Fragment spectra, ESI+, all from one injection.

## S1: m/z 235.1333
# intense [> 30 %]
235.133 [C14H19O3+ (precursor)]
# moderate [5–30 %]
57.070 [C4H9+] 90.977 161.060 [C10H9O2+]
# faint [≤ 5 %]
73.029 [C3H5O2+] 151.076 [C9H11O2+] 162.068 [C10H10O2+•] 175.076 [C11H11O2+] 175.112 [C12H15O+] 179.070 [C10H11O3+] 189.127 [C13H17O+] 193.087 [C11H13O3+] 217.107 217.123 [C14H17O2+]
Interpretation: Ion formula C14H19O3+; adduct and structure open. It comes off at 4.6 min.
Structure candidates for C14H18O3 [M+H]+, most likely first: 1-(3,4-dimethoxyphenyl)-4-methylpent-1-en-3-one, COc1ccc(C=CC(=O)C(C)C)cc1OC: 13% | 1-(4-hydroxy-3-methoxyphenyl)-4,4-dimethylpent-1-en-3-one, COc1cc(C=CC(=O)C(C)(C)C)ccc1O: 5% | 1-(4-hydroxy-3-methoxyphenyl)-5-methylhex-1-en-3-one, COc1cc(C=CC(=O)CC(C)C)ccc1O: 4% | 1-(4-hydroxy-3-methoxyphenyl)hept-1-en-3-one, CCCCC(=O)C=Cc1ccc(O)c(OC)c1: 3% | none of these: 75%

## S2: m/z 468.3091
# intense [> 30 %]
104.107 [C5H14NO+] 184.074 [C5H15NO4P+]
# moderate [5–30 %]
86.097 [C5H12N+] 89.060 [C4H9O2+] 125.000 [C2H6O4P+] 128.954 450.299 [C22H45NO6P+]
# faint [≤ 5 %]
91.890 91.893 133.086 [C6H13O3+] 185.077 285.243 374.828 468.309 [C22H47NO7P+ (precursor)]
Interpretation: Fragments are those of a lysophosphatidylcholine. Mass fits LPC 14:0, C22H46NO7P, as [M+H]+. The spectrum gives chain length, not branching or attachment site. It comes off at 4.6 min.

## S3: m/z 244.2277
# intense [> 30 %]
62.061 [C2H8NO+] 95.086 [C7H11+] 109.101 [C8H13+] 121.101 [C9H13+] 123.117 [C9H15+] 135.117 149.133 [C11H17+] 151.148 [C11H19+] 191.180 [C14H23+] 227.201 [C14H27O2+]
# moderate [5–30 %]
69.070 [C5H9+] 81.070 [C6H9+] 107.967 192.183
Interpretation: Level 3: NAE 12:0 | C14H29NO2 | [M+H]+. Branching and the place of the chain on the backbone are not determined. It comes off at 4.7 min.

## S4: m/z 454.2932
# intense [> 30 %]
313.274 [C19H37O3+]
# moderate [5–30 %]
57.070 [C4H9+] 71.086 [C5H11+] 83.086 [C6H11+] 85.101 [C6H13+] 89.060 [C4H9O2+] 90.977 91.891 109.101 [C8H13+] 314.278
# faint [≤ 5 %]
81.070 [C6H9+] 93.070 95.086 [C7H11+] 282.280 [C18H36NO+]
Interpretation: lysophosphatidylethanolamine; LPE 16:0; C21H44NO7P; [M+H]+. It comes off at 5.0 min.

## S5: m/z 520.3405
# intense [> 30 %]
104.107 [C5H14NO+] 184.074 [C5H15NO4P+]
# moderate [5–30 %]
60.081 [C3H10N+] 86.097 [C5H12N+] 125.000 [C2H6O4P+] 185.077
# faint [≤ 5 %]
91.892 105.111 520.340 [C26H51NO7P+ (precursor)]
Interpretation: Fragments are those of a lysophosphatidylcholine. Mass fits LPC 18:2, C26H50NO7P, as [M+H]+. Double-bond position and branching are not determined. It comes off at 5.0 min.

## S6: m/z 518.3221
# intense [> 30 %]
104.107 [C5H14NO+]
# moderate [5–30 %]
86.097 [C5H12N+] 105.111 146.982 [C2H5NaO4P+] 313.274 [C19H37O3+] 459.249 [C21H41NaO7P+]
# faint [≤ 5 %]
184.074 460.252 518.322 [C24H50NNaO7P+ (precursor)]
Interpretation: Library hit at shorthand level: LPC 16:0 | C24H50NO7P | [M+Na]+. (lysophosphatidylcholine). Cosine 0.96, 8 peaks. It comes off at 5.1 min.

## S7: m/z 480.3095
# intense [> 30 %]
308.295 [C20H38NO+] 339.290 [C21H39O3+]
# moderate [5–30 %]
67.055 [C5H7+] 85.101 [C6H13+] 91.892 129.013 135.117 [C10H15+] 181.891 309.299 340.293 341.759 344.055 374.452
# faint [≤ 5 %]
83.086 [C6H11+]
Interpretation: Lipid: LPE 18:1 (C23H46NO7P, [M+H]+). Double-bond position and branching are not determined. It comes off at 5.1 min.

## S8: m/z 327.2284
# intense [> 30 %]
194.118 [C11H16NO2+]
# moderate [5–30 %]
121.101 [C9H13+] 134.096 [C9H12N+] 148.112 [C10H14N+] 149.096 [C10H13O+] 166.123 [C10H16NO+] 167.107 [C10H15O2+] 176.107 [C11H14NO+] 195.121 212.128 [C11H18NO3+] 268.191 [C15H26NO3+]
# faint [≤ 5 %]
95.086 250.180 269.195
Interpretation: Ion C17H31N2O4+, likely [M+NH4]+ of C17H27NO4; structure open. It comes off at 5.1 min.

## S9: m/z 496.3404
# intense [> 30 %]
104.107 [C5H14NO+] 184.074 [C5H15NO4P+]
# moderate [5–30 %]
60.081 [C3H10N+] 86.097 [C5H12N+] 125.000 [C2H6O4P+]
# faint [≤ 5 %]
89.060 105.110 185.077 478.329 496.342 [C24H51NO7P+ (precursor)]
Interpretation: lysophosphatidylcholine; LPC 16:0; C24H50NO7P; [M+H]+. Branching and the place of the chain on the backbone are not determined. It comes off at 5.2 min.

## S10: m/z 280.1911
# intense [> 30 %]
280.191 [C16H26NO3+ (precursor)]
# moderate [5–30 %]
224.129 [C12H18NO3+]
# faint [≤ 5 %]
57.070 [C4H9+] 67.055 [C5H7+] 81.070 [C6H9+] 82.945 90.977 91.892 95.086 [C7H11+] 109.101 [C8H13+] 149.024 [C8H5O3+] 165.091 [C10H13O2+] 178.123 [C11H16NO+] 225.132
Interpretation: Ion formula C16H26NO3+; adduct and structure open. It comes off at 5.2 min.

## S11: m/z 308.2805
# intense [> 30 %]
89.060 151.097 [C6H15O4+]
# moderate [5–30 %]
57.070 [C4H9+] 69.070 [C5H9+] 71.086 [C5H11+] 85.101 [C6H13+] 90.063 90.977 93.070 [C7H9+] 95.086 [C7H11+] 133.086 152.101 159.117 291.254 [C16H35O4+]
Interpretation: Ion C16H38NO4+, likely [M+NH4]+ of C16H34O4; structure open. Class: Organooxygen compounds. It comes off at 5.2 min.
Structure candidates for C16H34O4 [M+NH4]+, most likely first: 2-[2-(2-decoxyethoxy)ethoxy]ethanol, CCCCCCCCCCOCCOCCOCCO: 49% | 2-[2-[2-(8-methylnonoxy)ethoxy]ethoxy]ethanol, CC(C)CCCCCCCOCCOCCOCCO: 14% | 2-[2-[2-(3-methylnonoxy)ethoxy]ethoxy]ethanol, CCCCCCC(C)CCOCCOCCOCCO: 6% | 2-[2-[2-(7-methylnonoxy)ethoxy]ethoxy]ethanol, CCC(C)CCCCCCOCCOCCOCCO: 4% | none of these: 27%

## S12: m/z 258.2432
# intense [> 30 %]
230.248 [C14H32NO+] 240.232 [C15H30NO+] 258.243 [C15H32NO2+ (precursor)]
# moderate [5–30 %]
57.070 [C4H9+] 62.061 [C2H8NO+] 71.086 [C5H11+] 72.045 [C3H6NO+] 85.101 [C6H13+] 212.237 [C14H30N+] 231.251 241.216 [C15H29O2+] 241.236
# faint [≤ 5 %]
58.066 [C3H8N+] 86.060
Interpretation: Ion C15H32NO2+, likely [M+H]+ of C15H31NO2; structure open. Class: Carboxylic acids and derivatives. It comes off at 5.2 min.
Structure candidates for C15H31NO2 [M+H]+, most likely first: CCCCCCCCCCCCN(C=O)CCO (in silico): 20% | none of these: 80%

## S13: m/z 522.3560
# intense [> 30 %]
104.107 [C5H14NO+] 184.074 [C5H15NO4P+]
# moderate [5–30 %]
60.081 [C3H10N+] 86.097 [C5H12N+] 125.000 [C2H6O4P+] 185.077
# faint [≤ 5 %]
105.110 504.346 522.356 [C26H53NO7P+ (precursor)]
Interpretation: Fragments are those of a lysophosphatidylcholine. Mass fits LPC 18:1, C26H52NO7P, as [M+H]+. It comes off at 5.3 min.

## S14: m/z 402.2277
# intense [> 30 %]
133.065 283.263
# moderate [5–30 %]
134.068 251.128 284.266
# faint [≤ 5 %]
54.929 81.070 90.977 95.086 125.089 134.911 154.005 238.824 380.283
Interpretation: Unassigned. It comes off at 5.3 min.

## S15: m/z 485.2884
# intense [> 30 %]
313.274 [C19H37O3+]
# moderate [5–30 %]
57.070 71.086 81.070 83.086 85.101 95.086 98.984 155.011 [C3H8O5P+] 314.277
# faint [≤ 5 %]
67.055 69.070 109.101 [C8H13+] 449.267 [C22H42O7P+]
Interpretation: [M+H]+ of C22H45O9P. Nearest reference: LPG 16:0; the fit is partial. Branching and the place of the chain on the backbone are not determined. (lysophosphatidylglycerol). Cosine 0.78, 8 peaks. It comes off at 5.3 min.

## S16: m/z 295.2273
# intense [> 30 %]
71.086 [C5H11+] 90.977 93.070 [C7H9+] 121.101 [C9H13+] 135.117 [C10H15+] 179.143 [C12H19O+]
# moderate [5–30 %]
67.055 [C5H7+] 79.055 [C6H7+] 81.070 [C6H9+] 95.086 [C7H11+] 99.081 [C6H11O+] 107.086 [C8H11+] 180.147 277.217 [C18H29O2+]
Interpretation: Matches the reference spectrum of FA 18:3;O: C18H30O3, ion [M+H]+. Only the carbons, unsaturation and extra oxygens of the chain are known. Belongs to fatty acid. It comes off at 5.4 min.

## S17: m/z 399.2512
# intense [> 30 %]
55.055 [C4H7+] 57.070 [C4H9+ (*CCCC)] 83.086 [C6H11+] 101.096 [C6H13O+ (*CCOCCCC)] 199.073 [C6H16O5P+] 299.162 [C12H28O6P+ (*OP(=O)(OCCOCCCC)OCCOCCCC)]
# moderate [5–30 %]
59.050 [C3H7O+] 98.984 [H4O4P+] 125.000 [C2H6O4P+] 143.011 [C2H8O5P+] 200.076
# faint [≤ 5 %]
58.074 128.954 300.166
Interpretation: Best structure, with high confidence: Tri(butoxyethyl)phosphate, CCCCOCCOP(=O)(OCCOCCCC)OCCOCCCC (C18H39O7P, [M+H]+). Class: Organic phosphoric acids and derivatives. It comes off at 5.4 min.
Structure candidates for C18H39O7P [M+H]+, most likely first: Tri(butoxyethyl)phosphate, CCCCOCCOP(=O)(OCCOCCCC)OCCOCCCC: 97% | none of these: 3%

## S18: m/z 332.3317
# intense [> 30 %]
91.054 [C7H7+] 149.060 332.331 [C23H42N+ (precursor)]
# moderate [5–30 %]
58.066 [C3H8N+] 150.063 240.269 [C16H34N+]
# faint [≤ 5 %]
92.058 105.034 128.954 241.272
Interpretation: Ion formula C23H42N+; adduct and structure open. Class: Benzene and substituted derivatives. It comes off at 5.5 min.

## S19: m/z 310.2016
# intense [> 30 %]
293.175 [C17H25O4+]
# moderate [5–30 %]
90.977 107.967 237.112 [C13H17O4+] 294.179
# faint [≤ 5 %]
57.070 [C4H9+] 101.023 149.096 149.133 159.081 173.096 191.107 [C12H15O2+] 219.102 251.128
Interpretation: Ion C17H28NO4+, likely [M+NH4]+ of C17H24O4; structure open. It comes off at 5.5 min.

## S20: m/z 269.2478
# intense [> 30 %]
69.070 [C5H9+] 83.086 [C6H11+] 95.086 [C7H11+] 109.101 [C8H13+] 123.117 [C9H15+] 137.133 [C10H17+]
# moderate [5–30 %]
97.101 [C7H13+] 107.086 [C8H11+] 111.117 [C8H15+] 121.101 [C9H13+] 127.112 [C8H15O+] 135.117 [C10H15+] 149.133 191.179 [C14H23+]
Interpretation: Ion C17H33O2+, likely [M+H]+ of C17H32O2; structure open. It comes off at 5.6 min.
Structure candidates for C17H32O2 [M+H]+, most likely first: CC(O)CC1C(C)(O)CCC2C(C)(C)CCCC21C: 16% | none of these: 84%

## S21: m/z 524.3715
# intense [> 30 %]
104.107 [C5H14NO+] 184.073 [C5H15NO4P+]
# moderate [5–30 %]
60.081 [C3H10N+] 86.097 [C5H12N+] 125.000 [C2H6O4P+] 185.077 524.371 [C26H55NO7P+ (precursor)]
# faint [≤ 5 %]
105.110 506.361
Interpretation: Fragments are those of a lysophosphatidylcholine. Mass fits LPC 18:0, C26H54NO7P, as [M+H]+. It comes off at 5.6 min.

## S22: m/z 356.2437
# intense [> 30 %]
177.091 [C11H13O2+ (*Cc1cc2c(cc1CCC)OCO2)]
# moderate [5–30 %]
119.086 [C9H11+] 147.081 [C10H11O+] 149.060 [C9H9O2+] 178.095
# faint [≤ 5 %]
90.977
Interpretation: Best structure, with high confidence: Piperonyl butoxide, CCCCOCCOCCOCc1cc2c(cc1CCC)OCO2 (C19H30O5, [M+NH4]+). Class: Benzodioxoles. It comes off at 5.7 min.
Structure candidates for C19H30O5 [M+NH4]+, most likely first: Piperonyl butoxide, CCCCOCCOCCOCc1cc2c(cc1CCC)OCO2: 92% | none of these: 8%

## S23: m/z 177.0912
# intense [> 30 %]
91.054 [C7H7+] 119.049 [C8H7O+] 119.086 [C9H11+] 147.081 [C10H11O+] 149.060 [C9H9O2+] 177.091 [C11H13O2+ (precursor)]
# moderate [5–30 %]
58.066 73.029 [C3H5O2+] 79.042 88.022 120.089 148.084 150.063
Interpretation: Ion formula C11H13O2+; adduct and structure open. Class: Benzodioxoles. It comes off at 5.7 min.

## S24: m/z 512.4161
# intense [> 30 %]
89.060 [C4H9O2+] 133.086 [C6H13O3+]
# moderate [5–30 %]
177.112 [C8H17O4+] 327.202 [C14H31O8+]
# faint [≤ 5 %]
87.044 90.063 134.089 239.149 283.175 328.205
Interpretation: Ion C26H58NO8+, likely [M+NH4]+ of C26H54O8; structure open. Class: Organooxygen compounds. It comes off at 5.7 min.
Structure candidates for C26H54O8 [M+NH4]+, most likely first: Dodecylheptaglycol, CCCCCCCCCCCCOCCOCCOCCOCCOCCOCCOCCO: 30% | CCCCCCCCCCC(C)OCCOCCOCCOCCOCCOCCOCCO (in silico): 5% | none of these: 65%

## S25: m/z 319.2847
# intense [> 30 %]
89.060 151.097 [C6H15O4+]
# moderate [5–30 %]
133.086 184.889
# faint [≤ 5 %]
57.070 [C4H9+] 90.063 90.977 91.891 107.070 [C4H11O3+] 121.063 152.100 198.003 255.012 289.038
Interpretation: Formula C18H38O4, ion [M+H]+. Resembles Triethylene Glycol Monododecyl Ether (CCCCCCCCCCCCOCCOCCOCCO) but not peak for peak; possibly an isomer. Chain, branch and double-bond positions are not determined. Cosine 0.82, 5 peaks. It comes off at 5.8 min.

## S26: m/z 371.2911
# intense [> 30 %]
136.112 [C9H14N+] 182.118 [C10H16NO2+] 200.128 [C10H18NO3+]
# moderate [5–30 %]
57.070 [C4H9+] 71.086 [C5H11+] 90.977 109.101 [C8H13+] 137.096 [C9H13O+] 155.107 [C9H15O2+] 164.107 [C10H14NO+] 183.121 201.132 242.139 [C12H20NO4+] 312.254 [C18H34NO3+]
Interpretation: Ion C20H39N2O4+, likely [M+NH4]+ of C20H35NO4; structure open. Class: Fatty Acyls. It comes off at 6.0 min.

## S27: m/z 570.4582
# intense [> 30 %]
89.060 [C4H9O2+] 133.086 [C6H13O3+]
# moderate [5–30 %]
177.112 [C8H17O4+] 371.228 [C16H35O9+]
# faint [≤ 5 %]
87.044 [C4H7O2+] 90.063 134.090 283.175 372.232
Interpretation: Ion C29H64NO9+, likely [M+NH4]+ of C29H60O9; structure open. Class: Organooxygen compounds. It comes off at 6.0 min.
Structure candidates for C29H60O9 [M+NH4]+, most likely first: CCCCCCCCCCCC(C)OCCOCCOCCOCCOCCOCCOCCOCCO: 26% | CCCCCCCCCCCCCOCCOCCOCCOCCOCCOCCOCCOCCO: 14% | CCCCCCCCCCC(CC)OCCOCCOCCOCCOCCOCCOCCOCCO (in silico): 4% | CCCCCCC(CCCCCC)OCCOCCOCCOCCOCCOCCOCCOCCO (in silico): 3% | none of these: 53%

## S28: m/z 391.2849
# intense [> 30 %]
57.070 [C4H9+] 71.086 [C5H11+] 89.060 133.086 195.123 377.327
# moderate [5–30 %]
85.101 [C6H13+] 93.070 [C7H9+] 105.070 [C8H9+] 119.086 [C9H11+] 133.101 [C10H13+] 145.101 [C11H13+] 157.101 [C12H13+] 177.112
Interpretation: Ion formula C24H39O4+; adduct and structure open. It comes off at 6.0 min.

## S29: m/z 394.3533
# intense [> 30 %]
57.070 [C4H9+] 71.086 [C5H11+] 89.060 133.086 195.123 [C8H19O5+]
# moderate [5–30 %]
85.065 [C5H9O+] 85.101 [C6H13+] 107.070 [C4H11O3+] 151.097 [C6H15O4+] 177.112 196.126 377.327 [C21H45O5+] 378.330
# faint [≤ 5 %]
93.070
Interpretation: Ion C21H48NO5+, likely [M+NH4]+ of C21H44O5; structure open. Class: Organooxygen compounds. It comes off at 6.1 min.
Structure candidates for C21H44O5 [M+NH4]+, most likely first: 2-[2-[2-(2-tridecoxyethoxy)ethoxy]ethoxy]ethanol, CCCCCCCCCCCCCOCCOCCOCCOCCO: 30% | 2-[2-[2-[2-(11-methyldodecoxy)ethoxy]ethoxy]ethoxy]ethanol, CC(C)CCCCCCCCCCOCCOCCOCCOCCO: 5% | none of these: 65%

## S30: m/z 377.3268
# intense [> 30 %]
89.060 133.086 195.123 [C8H19O5+]
# moderate [5–30 %]
57.070 [C4H9+] 71.086 [C5H11+] 107.070 [C4H11O3+] 151.097 [C6H15O4+] 177.112
# faint [≤ 5 %]
85.101 90.063 90.977 134.089 184.889 196.127
Interpretation: Ion C21H45O5+, likely [M+H]+ of C21H44O5; structure open. Class: Organooxygen compounds. It comes off at 6.1 min.
Structure candidates for C21H44O5 [M+H]+, most likely first: 2-[2-[2-(2-tridecoxyethoxy)ethoxy]ethoxy]ethanol, CCCCCCCCCCCCCOCCOCCOCCOCCO: 46% | 2-[2-[2-[2-(11-methyldodecoxy)ethoxy]ethoxy]ethoxy]ethanol, CC(C)CCCCCCCCCCOCCOCCOCCOCCO: 3% | none of these: 51%

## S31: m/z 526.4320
# intense [> 30 %]
89.060 133.086
# moderate [5–30 %]
177.113 323.196 327.201 [C14H31O8+]
# faint [≤ 5 %]
57.070 [C4H9+] 71.086 85.101 [C6H13+] 90.063 90.977 91.891 134.089 283.176 460.071
Interpretation: Ion C27H60NO8+, likely [M+NH4]+ of C27H56O8; structure open. Class: Organooxygen compounds. It comes off at 6.2 min.
Structure candidates for C27H56O8 [M+NH4]+, most likely first: CCCCCCCCCCCCCOCCOCCOCCOCCOCCOCCOCCO: 19% | CCCCCCCCCCCC(C)OCCOCCOCCOCCOCCOCCOCCO (in silico): 10% | none of these: 71%

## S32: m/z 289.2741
# intense [> 30 %]
89.060 107.070 [C4H11O3+]
# moderate [5–30 %]
57.070 [C4H9+] 71.086 [C5H11+] 90.977
# faint [≤ 5 %]
55.055 63.980 83.086 [C6H11+] 85.065 85.101 [C6H13+] 85.967 90.063 91.892 108.074
Interpretation: Ion C17H37O3+, likely [M+H]+ of C17H36O3; structure open. It comes off at 6.2 min.
Structure candidates for C17H36O3 [M+H]+, most likely first: 2-(2-tridecoxyethoxy)ethanol, CCCCCCCCCCCCCOCCOCCO: 41% | 2-[2-(11-methyldodecoxy)ethoxy]ethanol, CC(C)CCCCCCCCCCOCCOCCO: 4% | none of these: 55%

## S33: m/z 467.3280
# intense [> 30 %]
159.092 [C10H11N2+] 188.071 [C11H10NO2+]
# moderate [5–30 %]
89.060 130.065 [C9H8N+] 133.086 146.060 [C9H8NO+] 189.074 202.123 205.097 [C11H13N2O2+] 238.144 283.176
# faint [≤ 5 %]
128.954 132.081 [C9H10N+] 144.081 [C10H10N+]
Interpretation: Tentative: FA 18:2 amide of tryptophan (C29H42N2O3, [M+H]+). (N-acyl amide). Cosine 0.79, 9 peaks. It comes off at 6.3 min.

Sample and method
Organism: Mus musculus
Instrument: Q Exactive
Sample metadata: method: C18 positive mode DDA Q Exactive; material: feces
Title: Maternal Infant Mouse Antibiotics
Tags: antibiotics, milk
